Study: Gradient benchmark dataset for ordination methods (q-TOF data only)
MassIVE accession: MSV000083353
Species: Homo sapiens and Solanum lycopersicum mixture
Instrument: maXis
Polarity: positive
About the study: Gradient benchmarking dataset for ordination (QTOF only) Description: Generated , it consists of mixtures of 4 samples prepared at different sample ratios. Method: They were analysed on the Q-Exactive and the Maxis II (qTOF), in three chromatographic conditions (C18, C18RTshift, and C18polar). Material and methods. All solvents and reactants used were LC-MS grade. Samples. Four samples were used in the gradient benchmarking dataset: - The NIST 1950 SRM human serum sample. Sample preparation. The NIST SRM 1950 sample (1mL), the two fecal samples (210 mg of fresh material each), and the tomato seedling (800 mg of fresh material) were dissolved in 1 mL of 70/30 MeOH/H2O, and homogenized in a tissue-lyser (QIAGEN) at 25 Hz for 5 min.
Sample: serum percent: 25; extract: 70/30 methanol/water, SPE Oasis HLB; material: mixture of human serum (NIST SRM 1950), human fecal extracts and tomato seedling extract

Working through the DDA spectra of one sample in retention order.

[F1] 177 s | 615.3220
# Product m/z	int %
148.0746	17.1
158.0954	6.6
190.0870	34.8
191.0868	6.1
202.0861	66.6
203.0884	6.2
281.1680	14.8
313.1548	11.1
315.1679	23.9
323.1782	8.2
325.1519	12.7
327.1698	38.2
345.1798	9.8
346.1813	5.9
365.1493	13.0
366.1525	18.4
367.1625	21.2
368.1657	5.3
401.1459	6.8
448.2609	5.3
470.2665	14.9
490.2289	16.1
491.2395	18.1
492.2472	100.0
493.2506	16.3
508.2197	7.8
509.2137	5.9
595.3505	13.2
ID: C33H44N4NaO6+; most likely C33H44N4O6 as [M+Na]+. No structure assigned. Class: Tetrapyrroles and derivatives.
Peak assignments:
148.0746 C7H11NNaO+
158.0954 C9H13NNa+
190.0870 C11H12NO2+
191.0868 C15H11+
202.0861 C10H10N4O+•
325.1519 C14H21N4O5+
327.1698 C17H24N2NaO3+
346.1813 C23H24NO2+
365.1493 C19H22N2NaO4+
366.1525 C14H23N4NaO6+•
367.1625 C16H23N4O6+
491.2395 C26H34N3NaO5+•
492.2472 C26H35N3NaO5+ (C7H9NO lost)
Ranked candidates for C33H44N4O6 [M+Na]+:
Urobilinogen, CCC1=C(C)C(Cc2[nH]c(Cc3[nH]c(CC4NC(=O)C(C)=C4CC)c(C)c3CCC(=O)O)c(CCC(=O)O)c2C)NC1=O: 0.52
CCC1=C(C)C(Cc2[nH]c(Cc3[nH]c(CC4NC(=O)C(CC)=C4C)c(C)c3CCC(=O)O)c(CCC(=O)O)c2C)NC1=O: 0.07
other: 0.41

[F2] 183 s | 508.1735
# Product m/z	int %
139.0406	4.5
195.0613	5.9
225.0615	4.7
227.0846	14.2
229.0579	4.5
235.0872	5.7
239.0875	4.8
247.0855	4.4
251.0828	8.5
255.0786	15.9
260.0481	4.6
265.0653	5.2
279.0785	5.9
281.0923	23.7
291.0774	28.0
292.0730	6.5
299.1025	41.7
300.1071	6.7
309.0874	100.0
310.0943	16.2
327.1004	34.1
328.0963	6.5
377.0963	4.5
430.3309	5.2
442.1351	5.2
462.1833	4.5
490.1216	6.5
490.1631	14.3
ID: C26H26N3O8+; most likely C26H25N3O8 as [M+H]+. No structure assigned.
Peak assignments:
195.0613 C5H11N2O6+
225.0615 C7H13O8+
235.0872 C15H11N2O+
251.0828 C15H11N2O2+
255.0786 C14H11N2O3+
279.0785 C16H11N2O3+
281.0923 C16H13N2O3+
291.0774 C17H11N2O3+
292.0730 C16H10N3O3+
299.1025 C16H15N2O4+
309.0874 C17H13N2O4+ (C9H13NO4 lost)
310.0943 C14H16NO7+ (C12H10N2O lost)
327.1004 C17H15N2O5+ (C9H11NO3 lost)
490.1631 C26H24N3O7+ (H2O lost)

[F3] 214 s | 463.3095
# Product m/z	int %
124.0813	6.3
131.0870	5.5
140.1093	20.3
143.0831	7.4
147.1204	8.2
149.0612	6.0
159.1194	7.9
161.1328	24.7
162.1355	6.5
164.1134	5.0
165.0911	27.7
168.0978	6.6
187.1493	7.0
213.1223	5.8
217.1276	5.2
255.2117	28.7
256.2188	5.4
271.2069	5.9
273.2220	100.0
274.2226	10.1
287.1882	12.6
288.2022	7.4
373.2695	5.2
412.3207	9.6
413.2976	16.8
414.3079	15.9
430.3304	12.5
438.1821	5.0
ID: Composition C27H43O6+; not identified further.
Peak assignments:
131.0870 C10H11+
149.0612 C9H9O2+
161.1328 C12H17+
165.0911 C10H13O2+
187.1493 C14H19+
255.2117 C19H27+
271.2069 C19H27O+ (C8H16O5 lost)
273.2220 C19H29O+ (C8H14O5 lost)

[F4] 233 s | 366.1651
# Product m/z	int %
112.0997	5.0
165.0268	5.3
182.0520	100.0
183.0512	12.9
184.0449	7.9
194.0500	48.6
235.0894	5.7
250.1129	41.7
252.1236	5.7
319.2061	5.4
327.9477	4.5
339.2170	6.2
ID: C16H24N5O3S+; most likely C16H23N5O3S as [M+H]+. No structure assigned. Class: Purine nucleosides.
Peak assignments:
182.0520 C8H10N2OS+•
183.0512 C6H7N4O3+ (C10H17NS lost)
194.0500 C7H8N5S+ (C9H16O3 lost)
250.1129 C11H16N5S+ (C5H8O3 lost)
Ranked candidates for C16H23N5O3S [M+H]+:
CSc1nc(NCC=C(C)C)c2ncn(C3CC(O)C(CO)O3)c2n1 (in silico): 0.19
other: 0.81

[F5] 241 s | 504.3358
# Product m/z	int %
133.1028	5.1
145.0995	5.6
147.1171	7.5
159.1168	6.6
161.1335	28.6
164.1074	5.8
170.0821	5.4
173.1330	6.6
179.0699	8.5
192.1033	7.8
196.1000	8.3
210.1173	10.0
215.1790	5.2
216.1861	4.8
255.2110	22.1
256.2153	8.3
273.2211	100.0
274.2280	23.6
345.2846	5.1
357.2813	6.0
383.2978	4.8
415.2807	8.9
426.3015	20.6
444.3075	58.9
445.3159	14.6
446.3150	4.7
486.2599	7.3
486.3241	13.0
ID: C29H46NO6+; most likely C29H45NO6 as [M+H]+. No structure assigned. Class: Steroids and steroid derivatives.
Peak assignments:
147.1171 C11H15+
159.1168 C12H15+
161.1335 C12H17+
164.1074 C10H14NO+
170.0821 C8H12NO3+
173.1330 C13H17+
192.1033 C11H14NO2+
255.2110 C19H27+
273.2211 C19H29O+
357.2813 C24H37O2+ (C5H9NO4 lost)
383.2978 C26H39O2+ (C3H7NO4 lost)
426.3015 C27H40NO3+ (C2H6O3 lost)
486.3241 C29H44NO5+ (H2O lost)
Ranked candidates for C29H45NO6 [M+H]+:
CC(=O)OC1CC(C(=O)O)CNC12OC1CC3C4CCC5CC(O)CCC5(C)C4CCC3(C)C1C2C (in silico): 0.11
other: 0.89

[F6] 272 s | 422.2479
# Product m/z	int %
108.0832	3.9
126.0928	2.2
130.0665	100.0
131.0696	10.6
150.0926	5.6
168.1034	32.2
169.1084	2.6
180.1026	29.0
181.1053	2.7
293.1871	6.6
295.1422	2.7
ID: C25H32N3O3+; most likely C25H31N3O3 as [M+H]+. No structure assigned.
Peak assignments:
130.0665 C9H8N+
150.0926 C9H12NO+
168.1034 C9H14NO2+
180.1026 C10H14NO2+
293.1871 C16H25N2O3+ (C9H7N lost)

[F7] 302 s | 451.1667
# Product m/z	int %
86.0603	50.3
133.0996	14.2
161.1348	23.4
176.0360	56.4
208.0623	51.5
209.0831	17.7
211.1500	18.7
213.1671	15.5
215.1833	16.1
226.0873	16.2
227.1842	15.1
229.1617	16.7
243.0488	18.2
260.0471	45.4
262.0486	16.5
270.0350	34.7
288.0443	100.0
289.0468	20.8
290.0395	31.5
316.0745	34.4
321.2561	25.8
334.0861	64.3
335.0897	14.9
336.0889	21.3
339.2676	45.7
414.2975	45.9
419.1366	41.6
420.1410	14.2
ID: C22H28ClN2O6+; most likely C22H27ClN2O6 as [M+H]+. No structure assigned.
Peak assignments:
86.0603 C4H8NO+
176.0360 C9H6NO3+
211.1500 C16H19+
226.0873 C14H12NO2+
262.0486 C10H13ClNO5+ (C12H15NO lost)
288.0443 C15H11ClNO3+ (C7H17NO3 lost)
316.0745 C17H15ClNO3+ (C5H13NO3 lost)
334.0861 C17H17ClNO4+ (C5H11NO2 lost)
Ranked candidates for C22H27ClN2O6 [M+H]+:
N-acetylamlodipine, CCOC(=O)C1=C(COCCNC(C)=O)NC(C)=C(C(=O)OC)C1c1ccccc1Cl: 0.52
other: 0.48

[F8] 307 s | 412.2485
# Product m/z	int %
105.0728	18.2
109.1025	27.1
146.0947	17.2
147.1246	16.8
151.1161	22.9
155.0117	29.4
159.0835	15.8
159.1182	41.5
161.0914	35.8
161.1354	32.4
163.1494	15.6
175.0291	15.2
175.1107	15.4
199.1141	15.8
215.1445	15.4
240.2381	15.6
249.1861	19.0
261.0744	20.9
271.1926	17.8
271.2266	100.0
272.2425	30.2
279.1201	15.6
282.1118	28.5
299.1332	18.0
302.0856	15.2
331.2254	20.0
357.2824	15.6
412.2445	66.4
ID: Lipid: LPE 13:0 (C18H38NO7P, [M+H]+).
Peak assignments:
109.1025 C8H13+
155.0117 C3H8O5P+
159.1182 C12H15+
163.1494 C12H19+
215.1445 C15H19O+ (C3H20NO6P lost)
249.1861 C16H25O2+ (C2H14NO5P lost)
271.1926 C15H27O4+ (C3H12NO3P lost)
282.1118 C10H21NO6P+ (C8H18O lost)
412.2445 C18H39NO7P+ (precursor)

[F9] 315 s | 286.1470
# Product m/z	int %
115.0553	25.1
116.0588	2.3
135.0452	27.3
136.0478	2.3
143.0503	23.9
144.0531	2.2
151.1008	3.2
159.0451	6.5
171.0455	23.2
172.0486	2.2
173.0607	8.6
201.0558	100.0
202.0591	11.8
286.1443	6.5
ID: Composition C17H20NO3+; not identified further. Class: Benzodioxoles.
Peak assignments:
115.0553 C9H7+ (C8H13NO3 lost)
135.0452 C8H7O2+ (C9H13NO lost)
143.0503 C10H7O+ (C7H13NO2 lost)
159.0451 C10H7O2+ (C7H13NO lost)
171.0455 C11H7O2+ (C6H13NO lost)
173.0607 C11H9O2+ (C6H11NO lost)
201.0558 C12H9O3+ (C5H11N lost)
286.1443 C17H20NO3+ (precursor)

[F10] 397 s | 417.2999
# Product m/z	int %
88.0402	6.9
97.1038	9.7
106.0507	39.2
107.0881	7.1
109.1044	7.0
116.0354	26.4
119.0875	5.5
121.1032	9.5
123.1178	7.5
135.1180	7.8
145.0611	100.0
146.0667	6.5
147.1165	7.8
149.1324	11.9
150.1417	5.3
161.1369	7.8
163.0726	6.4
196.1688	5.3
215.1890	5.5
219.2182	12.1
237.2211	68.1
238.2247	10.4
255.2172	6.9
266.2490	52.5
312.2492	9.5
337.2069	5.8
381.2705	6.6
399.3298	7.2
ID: C21H41N2O6+; most likely C21H40N2O6 as [M+H]+. No structure assigned. Class: Carboxylic acids and derivatives.
Peak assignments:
88.0402 C3H6NO2+
106.0507 C3H8NO3+
116.0354 C4H6NO3+
123.1178 C9H15+
135.1180 C10H15+
145.0611 C5H9N2O3+
147.1165 C11H15+
149.1324 C11H17+
163.0726 C5H11N2O4+
266.2490 C17H32NO+ (C4H9NO5 lost)
Ranked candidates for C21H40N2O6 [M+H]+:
CCCCCCCCCCCCCC(O)CC(=O)NCC(=O)NC(CO)C(=O)O (in silico): 0.13
CC(C)CCCCCCCCCCC(O)CC(=O)NCC(=O)NC(CO)C(=O)O (in silico): 0.07
other: 0.80

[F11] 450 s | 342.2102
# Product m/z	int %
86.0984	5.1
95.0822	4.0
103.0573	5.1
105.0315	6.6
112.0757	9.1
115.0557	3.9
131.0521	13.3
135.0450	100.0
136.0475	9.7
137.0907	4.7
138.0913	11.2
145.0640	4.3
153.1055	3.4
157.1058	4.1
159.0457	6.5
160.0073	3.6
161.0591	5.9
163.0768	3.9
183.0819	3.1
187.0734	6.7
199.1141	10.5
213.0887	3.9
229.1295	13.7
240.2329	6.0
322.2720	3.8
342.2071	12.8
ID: Composition C21H28NO3+; not identified further. Class: Benzodioxoles.
Peak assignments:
112.0757 C6H10NO+
135.0450 C8H7O2+
138.0913 C8H12NO+
342.2071 C21H28NO3+ (precursor)

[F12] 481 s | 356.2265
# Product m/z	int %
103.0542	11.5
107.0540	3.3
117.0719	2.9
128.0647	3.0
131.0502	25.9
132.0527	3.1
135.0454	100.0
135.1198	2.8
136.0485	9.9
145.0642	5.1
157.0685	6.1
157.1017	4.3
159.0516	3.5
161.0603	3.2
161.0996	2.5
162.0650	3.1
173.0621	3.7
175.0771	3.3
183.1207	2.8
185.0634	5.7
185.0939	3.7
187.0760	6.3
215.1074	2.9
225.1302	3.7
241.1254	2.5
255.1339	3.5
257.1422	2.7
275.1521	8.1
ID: Composition C22H30NO3+; not identified further. Class: Benzodioxoles.
Peak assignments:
103.0542 C8H7+
131.0502 C9H7O+
135.0454 C8H7O2+
157.1017 C12H13+ (C10H17NO3 lost)
187.0760 C12H11O2+ (C10H19NO lost)

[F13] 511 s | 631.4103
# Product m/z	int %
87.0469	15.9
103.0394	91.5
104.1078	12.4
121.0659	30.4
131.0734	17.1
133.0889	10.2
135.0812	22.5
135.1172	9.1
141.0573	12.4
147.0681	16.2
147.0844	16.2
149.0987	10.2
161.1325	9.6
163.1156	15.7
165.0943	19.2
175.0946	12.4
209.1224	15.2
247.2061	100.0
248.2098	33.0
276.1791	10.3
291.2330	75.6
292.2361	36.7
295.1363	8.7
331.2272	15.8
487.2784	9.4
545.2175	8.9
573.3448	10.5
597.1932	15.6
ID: Composition C33H59O11+; not identified further.
Peak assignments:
103.0394 C4H7O3+
121.0659 C8H9O+
135.0812 C9H11O+
135.1172 C10H15+
161.1325 C12H17+
247.2061 C17H27O+
291.2330 C19H31O2+
331.2272 C21H31O3+

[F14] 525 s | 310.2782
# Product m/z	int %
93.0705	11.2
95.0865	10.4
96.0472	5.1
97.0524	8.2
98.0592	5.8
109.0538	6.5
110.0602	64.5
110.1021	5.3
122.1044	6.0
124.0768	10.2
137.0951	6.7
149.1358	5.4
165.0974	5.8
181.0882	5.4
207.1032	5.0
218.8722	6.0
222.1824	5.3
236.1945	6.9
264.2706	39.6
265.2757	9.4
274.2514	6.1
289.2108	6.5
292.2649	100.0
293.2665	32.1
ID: Composition C19H36NO2+; not identified further.
Peak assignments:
93.0705 C7H9+
95.0865 C7H11+
110.0602 C6H8NO+
124.0768 C7H10NO+ (C12H26O lost)
264.2706 C18H34N+ (CH2O2 lost)
292.2649 C19H34NO+ (H2O lost)

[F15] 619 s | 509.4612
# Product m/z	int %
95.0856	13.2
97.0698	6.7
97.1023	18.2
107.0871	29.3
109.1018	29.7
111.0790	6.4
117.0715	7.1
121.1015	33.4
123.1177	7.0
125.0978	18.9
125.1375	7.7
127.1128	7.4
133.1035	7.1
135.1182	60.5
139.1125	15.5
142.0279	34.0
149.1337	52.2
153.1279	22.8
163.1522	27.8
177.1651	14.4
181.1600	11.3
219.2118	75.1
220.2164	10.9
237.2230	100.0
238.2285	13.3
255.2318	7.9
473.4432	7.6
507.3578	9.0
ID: Composition C32H61O4+; not identified further. Class: Fatty Acyls.
Peak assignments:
95.0856 C7H11+
97.1023 C7H13+
109.1018 C8H13+
121.1015 C9H13+
123.1177 C9H15+
127.1128 C8H15O+
135.1182 C10H15+
139.1125 C9H15O+
149.1337 C11H17+
153.1279 C10H17O+
177.1651 C13H21+
181.1600 C12H21O+
219.2118 C16H27+
237.2230 C16H29O+
255.2318 C16H31O2+

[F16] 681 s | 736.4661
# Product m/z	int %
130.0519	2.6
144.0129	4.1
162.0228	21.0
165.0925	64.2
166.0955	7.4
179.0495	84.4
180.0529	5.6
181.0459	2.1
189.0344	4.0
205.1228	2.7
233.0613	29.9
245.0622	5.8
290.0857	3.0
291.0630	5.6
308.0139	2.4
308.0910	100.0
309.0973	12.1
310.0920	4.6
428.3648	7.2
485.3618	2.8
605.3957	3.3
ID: C39H66N3O8S+; most likely C39H65N3O8S as [M+H]+. No structure assigned.
Peak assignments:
144.0129 C5H6NO2S+
162.0228 C5H8NO3S+
165.0925 C10H13O2+
233.0613 C16H9O2+
291.0630 C13H11N2O6+
308.0910 C10H18N3O6S+
428.3648 C27H46N3O+

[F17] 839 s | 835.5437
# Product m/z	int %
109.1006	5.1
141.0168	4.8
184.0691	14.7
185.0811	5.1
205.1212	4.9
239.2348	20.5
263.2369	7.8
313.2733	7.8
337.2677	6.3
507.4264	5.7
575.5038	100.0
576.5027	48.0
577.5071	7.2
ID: C43H80O13P+; most likely C43H79O13P as [M+H]+. No structure assigned. Class: Glycerophospholipids.
Peak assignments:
185.0811 C9H13O4+
263.2369 C18H31O+
507.4264 C28H59O7+
575.5038 C37H67O4+

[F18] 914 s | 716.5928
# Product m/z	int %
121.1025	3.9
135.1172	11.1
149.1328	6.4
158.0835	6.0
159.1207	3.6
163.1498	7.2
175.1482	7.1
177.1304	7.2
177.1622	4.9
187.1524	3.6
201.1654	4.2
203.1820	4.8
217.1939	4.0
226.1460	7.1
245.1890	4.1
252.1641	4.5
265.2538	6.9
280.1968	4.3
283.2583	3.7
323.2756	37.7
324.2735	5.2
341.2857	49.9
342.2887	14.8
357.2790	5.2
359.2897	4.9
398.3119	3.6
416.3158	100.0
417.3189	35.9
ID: Composition C44H78NO6+; not identified further. Class: Steroids and steroid derivatives.
Peak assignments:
135.1172 C10H15+
149.1328 C11H17+
163.1498 C12H19+
175.1482 C13H19+
201.1654 C15H21+
265.2538 C18H33O+
323.2756 C24H35+
341.2857 C24H37O+
357.2790 C24H37O2+

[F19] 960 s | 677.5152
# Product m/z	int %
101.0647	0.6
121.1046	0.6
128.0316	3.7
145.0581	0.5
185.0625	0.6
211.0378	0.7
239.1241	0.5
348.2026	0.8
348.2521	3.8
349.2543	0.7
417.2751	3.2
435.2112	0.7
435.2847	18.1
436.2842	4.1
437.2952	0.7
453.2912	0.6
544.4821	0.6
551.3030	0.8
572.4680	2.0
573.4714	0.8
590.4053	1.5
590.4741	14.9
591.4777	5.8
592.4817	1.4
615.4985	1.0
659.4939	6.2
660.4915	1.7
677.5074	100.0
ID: C37H70N2NaO7+; most likely C37H70N2O7 as [M+Na]+. No structure assigned. Class: Carboxylic acids and derivatives.
Peak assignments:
128.0316 C3H7NNaO3+
348.2026 C16H30NO7+
348.2521 C19H35NNaO3+
417.2751 C22H38N2NaO4+
435.2847 C22H40N2NaO5+
590.4053 C32H57NNaO7+ (C5H13N lost)
677.5074 C37H70N2NaO7+ (precursor)
Ranked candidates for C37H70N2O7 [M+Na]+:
CC(C)CCCCCCCCCCCC(=O)OC(CCCCCCCCCCCC(C)C)CC(=O)NCC(=O)NC(CO)C(=O)O: 0.48
NAGlySer 15:0/17:0, CCCCCCCCCCCCCCC(=O)OC(CCCCCCCC)CCCCCCCC(=O)NCC(=O)NC(CO)C(=O)O: 0.07
CCCC(C)CCCCCCCCCC(CC(=O)NCC(=O)NC(CO)C(=O)O)OC(=O)CCCCCCCCCCCC(C)C: 0.05
other: 0.40

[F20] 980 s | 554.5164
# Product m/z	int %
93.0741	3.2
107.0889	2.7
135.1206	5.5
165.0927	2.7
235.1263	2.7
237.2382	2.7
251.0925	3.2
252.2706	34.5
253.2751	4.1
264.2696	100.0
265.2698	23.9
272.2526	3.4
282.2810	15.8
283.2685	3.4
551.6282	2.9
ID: C34H68NO4+; most likely C34H67NO4 as [M+H]+. No structure assigned.
Peak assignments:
252.2706 C17H34N+
264.2696 C18H34N+
282.2810 C18H36NO+
